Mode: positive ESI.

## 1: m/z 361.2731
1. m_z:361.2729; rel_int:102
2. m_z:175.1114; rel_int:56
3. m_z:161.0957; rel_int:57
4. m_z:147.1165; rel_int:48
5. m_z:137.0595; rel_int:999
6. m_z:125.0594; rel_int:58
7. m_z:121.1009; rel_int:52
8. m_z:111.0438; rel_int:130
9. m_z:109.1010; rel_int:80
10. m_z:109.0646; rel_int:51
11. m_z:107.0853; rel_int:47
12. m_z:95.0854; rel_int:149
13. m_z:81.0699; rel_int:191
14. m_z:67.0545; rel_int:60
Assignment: Ion formula C23H37O3+; adduct and structure open. RT = 7.8 min.
Peaks:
  361.2729 C23H37O3+ (precursor)
  175.1114 C12H15O+
  161.0957 C11H13O+
  147.1165 C11H15+
  137.0595 C8H9O2+
  125.0594 C7H9O2+
  121.1009 C9H13+
  111.0438 C6H7O2+
  109.1010 C8H13+
  109.0646 C7H9O+
  107.0853 C8H11+
  95.0854 C7H11+
  81.0699 C6H9+
  67.0545 C5H7+

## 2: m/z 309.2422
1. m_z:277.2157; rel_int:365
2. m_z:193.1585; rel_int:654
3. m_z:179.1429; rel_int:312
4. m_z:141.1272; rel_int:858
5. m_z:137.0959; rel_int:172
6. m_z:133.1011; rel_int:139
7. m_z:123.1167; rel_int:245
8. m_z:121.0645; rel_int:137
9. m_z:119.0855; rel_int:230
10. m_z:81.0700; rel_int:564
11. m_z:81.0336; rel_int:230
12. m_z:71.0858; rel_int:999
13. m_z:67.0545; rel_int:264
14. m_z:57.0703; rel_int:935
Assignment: Ion formula C19H33O3+; adduct and structure open. RT = 7.6 min.
Peaks:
  277.2157 C18H29O2+ loss of CH4O
  193.1585 C13H21O+
  179.1429 C12H19O+
  141.1272 C9H17O+
  137.0959 C9H13O+
  133.1011 C10H13+
  123.1167 C9H15+
  121.0645 C8H9O+
  119.0855 C9H11+
  81.0700 C6H9+
  81.0336 C5H5O+
  71.0858 C5H11+
  67.0545 C5H7+
  57.0703 C4H9+

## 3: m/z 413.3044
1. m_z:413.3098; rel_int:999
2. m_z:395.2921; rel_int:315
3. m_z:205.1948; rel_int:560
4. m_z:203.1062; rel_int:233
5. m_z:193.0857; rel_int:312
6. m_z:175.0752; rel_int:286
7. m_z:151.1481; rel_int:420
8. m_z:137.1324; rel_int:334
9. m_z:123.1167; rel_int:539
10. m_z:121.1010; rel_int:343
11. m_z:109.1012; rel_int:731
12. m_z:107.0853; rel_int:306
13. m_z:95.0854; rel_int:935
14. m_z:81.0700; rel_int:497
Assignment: Unassigned. RT = 7.4 min

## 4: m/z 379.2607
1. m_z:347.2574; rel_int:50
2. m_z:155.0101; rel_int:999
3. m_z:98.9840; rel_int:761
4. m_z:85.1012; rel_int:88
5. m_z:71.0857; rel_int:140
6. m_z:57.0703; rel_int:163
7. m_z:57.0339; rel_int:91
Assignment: Ion C19H40O5P+, likely [M+H]+ of C19H39O5P; structure open. RT = 7.5 min.
Peaks:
  155.0101 C3H8O5P+
  98.9840 H4O4P+
  85.1012 C6H13+
  71.0857 C5H11+
  57.0703 C4H9+
  57.0339 C3H5O+

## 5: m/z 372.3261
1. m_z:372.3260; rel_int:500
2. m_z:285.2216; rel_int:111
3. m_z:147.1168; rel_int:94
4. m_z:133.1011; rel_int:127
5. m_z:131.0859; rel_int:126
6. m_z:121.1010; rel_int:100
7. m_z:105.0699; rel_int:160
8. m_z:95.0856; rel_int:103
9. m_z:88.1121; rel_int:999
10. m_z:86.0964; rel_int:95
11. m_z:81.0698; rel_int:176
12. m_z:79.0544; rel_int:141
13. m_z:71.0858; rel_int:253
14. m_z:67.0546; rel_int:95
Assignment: Ion formula C25H42NO+; adduct and structure open. Class: Fatty Acyls. RT = 8.2 min.
Possible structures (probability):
  7% amylamine-C20:5, CCC=CCC=CCC=CCC=CCC=CCCCC(=O)NCCCCC as [M+H]+
  6% CCCCCNC(=O)CCCC=CCC=CCC=CC=CC(O)CCCCC as [M+H-H2O]+ (in silico)
  87% something else
Peaks:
  372.3260 C25H42NO+ (precursor)
  285.2216 C20H29O+ loss of C5H13N
  147.1168 C11H15+
  133.1011 C10H13+
  131.0859 C10H11+
  121.1010 C9H13+
  105.0699 C8H9+
  95.0856 C7H11+
  88.1121 C5H14N+
  86.0964 C5H12N+
  81.0698 C6H9+
  79.0544 C6H7+
  71.0858 C5H11+
  67.0546 C5H7+

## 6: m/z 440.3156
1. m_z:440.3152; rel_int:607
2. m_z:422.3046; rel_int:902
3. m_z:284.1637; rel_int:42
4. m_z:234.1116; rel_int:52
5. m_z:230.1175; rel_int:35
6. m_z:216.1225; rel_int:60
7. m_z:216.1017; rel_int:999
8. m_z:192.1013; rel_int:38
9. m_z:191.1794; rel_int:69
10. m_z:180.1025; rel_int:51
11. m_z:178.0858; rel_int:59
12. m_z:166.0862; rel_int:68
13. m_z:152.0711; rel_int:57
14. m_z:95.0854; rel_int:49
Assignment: Ion formula C28H42NO3+; adduct and structure open. RT = 7.9 min.
Peaks:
  440.3152 C28H42NO3+ (precursor)
  422.3046 C28H40NO2+ loss of H2O
  284.1637 C18H22NO2+
  234.1116 C13H16NO3+
  216.1017 C13H14NO2+
  191.1794 C14H23+
  180.1025 C10H14NO2+
  178.0858 C10H12NO2+
  166.0862 C9H12NO2+
  152.0711 C8H10NO2+
  95.0854 C7H11+

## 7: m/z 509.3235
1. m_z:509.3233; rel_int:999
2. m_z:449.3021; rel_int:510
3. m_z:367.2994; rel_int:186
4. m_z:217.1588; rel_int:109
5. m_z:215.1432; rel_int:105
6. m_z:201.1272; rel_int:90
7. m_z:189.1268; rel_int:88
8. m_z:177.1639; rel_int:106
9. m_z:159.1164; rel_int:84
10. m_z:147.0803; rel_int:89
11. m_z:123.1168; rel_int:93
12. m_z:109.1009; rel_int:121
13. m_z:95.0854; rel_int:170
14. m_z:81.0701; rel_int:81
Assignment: Ion C30H46NaO5+, likely [M+Na]+ of C30H46O5; structure open. RT = 8.2 min.
Peaks:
  509.3233 C30H46NaO5+ (precursor)
  449.3021 C28H42NaO3+ loss of C2H4O2
  367.2994 C26H39O+
  217.1588 C15H21O+
  215.1432 C15H19O+
  201.1272 C14H17O+
  189.1268 C13H17O+
  177.1639 C13H21+
  159.1164 C12H15+
  147.0803 C10H11O+
  123.1168 C9H15+
  109.1009 C8H13+
  95.0854 C7H11+
  81.0701 C6H9+

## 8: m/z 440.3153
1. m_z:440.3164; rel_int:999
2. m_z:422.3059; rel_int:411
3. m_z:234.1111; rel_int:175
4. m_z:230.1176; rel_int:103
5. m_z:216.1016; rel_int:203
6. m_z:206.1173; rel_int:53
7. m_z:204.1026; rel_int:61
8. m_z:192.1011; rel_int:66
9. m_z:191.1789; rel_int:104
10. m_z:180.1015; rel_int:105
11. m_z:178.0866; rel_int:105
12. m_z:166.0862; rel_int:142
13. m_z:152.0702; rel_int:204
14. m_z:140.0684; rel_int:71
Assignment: Ion formula C28H42NO3+; adduct and structure open. RT = 7.6 min.
Peaks:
  440.3164 C28H42NO3+ (precursor)
  422.3059 C28H40NO2+ loss of H2O
  230.1176 C14H16NO2+
  216.1016 C13H14NO2+
  206.1173 C12H16NO2+
  192.1011 C11H14NO2+
  191.1789 C14H23+
  180.1015 C10H14NO2+
  178.0866 C10H12NO2+
  166.0862 C9H12NO2+
  152.0702 C8H10NO2+

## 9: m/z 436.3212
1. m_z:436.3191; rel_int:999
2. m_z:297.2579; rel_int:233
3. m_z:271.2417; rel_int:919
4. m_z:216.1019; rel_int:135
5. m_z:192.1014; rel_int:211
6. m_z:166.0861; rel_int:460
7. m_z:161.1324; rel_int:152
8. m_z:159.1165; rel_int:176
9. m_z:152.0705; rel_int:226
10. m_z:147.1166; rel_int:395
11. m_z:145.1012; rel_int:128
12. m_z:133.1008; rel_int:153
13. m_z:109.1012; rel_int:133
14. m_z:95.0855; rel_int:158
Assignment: C29H42NO2+ fits the precursor and fragments; [M+H]+ of C29H41NO2. Structure not assigned. RT = 7.3 min.
Peaks:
  436.3191 C29H42NO2+ (precursor)
  297.2579 C22H33+
  271.2417 C20H31+
  216.1019 C13H14NO2+
  192.1014 C11H14NO2+
  166.0861 C9H12NO2+
  161.1324 C12H17+
  159.1165 C12H15+
  152.0705 C8H10NO2+
  147.1166 C11H15+
  145.1012 C11H13+
  133.1008 C10H13+
  109.1012 C8H13+
  95.0855 C7H11+

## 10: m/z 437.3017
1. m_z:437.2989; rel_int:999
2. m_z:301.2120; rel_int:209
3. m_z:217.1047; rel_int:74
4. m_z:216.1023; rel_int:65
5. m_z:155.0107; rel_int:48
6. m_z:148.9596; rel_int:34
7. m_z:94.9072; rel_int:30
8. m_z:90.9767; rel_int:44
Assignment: No confident match or formula. RT = 8.2 min

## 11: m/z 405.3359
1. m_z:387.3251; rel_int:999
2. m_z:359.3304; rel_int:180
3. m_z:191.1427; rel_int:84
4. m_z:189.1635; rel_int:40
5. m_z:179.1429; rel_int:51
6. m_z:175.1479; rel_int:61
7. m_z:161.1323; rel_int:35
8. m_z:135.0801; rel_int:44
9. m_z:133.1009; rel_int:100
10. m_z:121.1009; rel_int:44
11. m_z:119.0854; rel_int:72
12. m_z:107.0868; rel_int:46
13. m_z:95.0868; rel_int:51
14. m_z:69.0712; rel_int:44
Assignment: Ion formula C26H45O3+; adduct and structure open. RT = 7.3 min.
Peaks:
  387.3251 C26H43O2+ loss of H2O
  359.3304 C25H43O+ loss of CH2O2
  191.1427 C13H19O+
  179.1429 C12H19O+
  175.1479 C13H19+
  135.0801 C9H11O+
  133.1009 C10H13+
  121.1009 C9H13+
  119.0854 C9H11+

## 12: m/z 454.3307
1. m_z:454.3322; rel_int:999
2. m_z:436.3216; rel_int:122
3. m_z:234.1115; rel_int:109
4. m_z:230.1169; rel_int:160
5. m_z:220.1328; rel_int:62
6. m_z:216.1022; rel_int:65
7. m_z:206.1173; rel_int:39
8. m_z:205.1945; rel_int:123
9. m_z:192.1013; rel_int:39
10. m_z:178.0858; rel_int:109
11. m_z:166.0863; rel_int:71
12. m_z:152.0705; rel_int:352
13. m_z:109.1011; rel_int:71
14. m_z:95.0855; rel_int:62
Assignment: Ion formula C29H44NO3+; adduct and structure open. RT = 7.9 min.
Peaks:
  454.3322 C29H44NO3+ (precursor)
  436.3216 C29H42NO2+ loss of H2O
  234.1115 C13H16NO3+
  230.1169 C14H16NO2+
  220.1328 C13H18NO2+
  216.1022 C13H14NO2+
  206.1173 C12H16NO2+
  205.1945 C15H25+
  192.1013 C11H14NO2+
  178.0858 C10H12NO2+
  166.0863 C9H12NO2+
  152.0705 C8H10NO2+
  109.1011 C8H13+
  95.0855 C7H11+

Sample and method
Source given for the study: environmental samples
Acquired on: Q Exactive
Method: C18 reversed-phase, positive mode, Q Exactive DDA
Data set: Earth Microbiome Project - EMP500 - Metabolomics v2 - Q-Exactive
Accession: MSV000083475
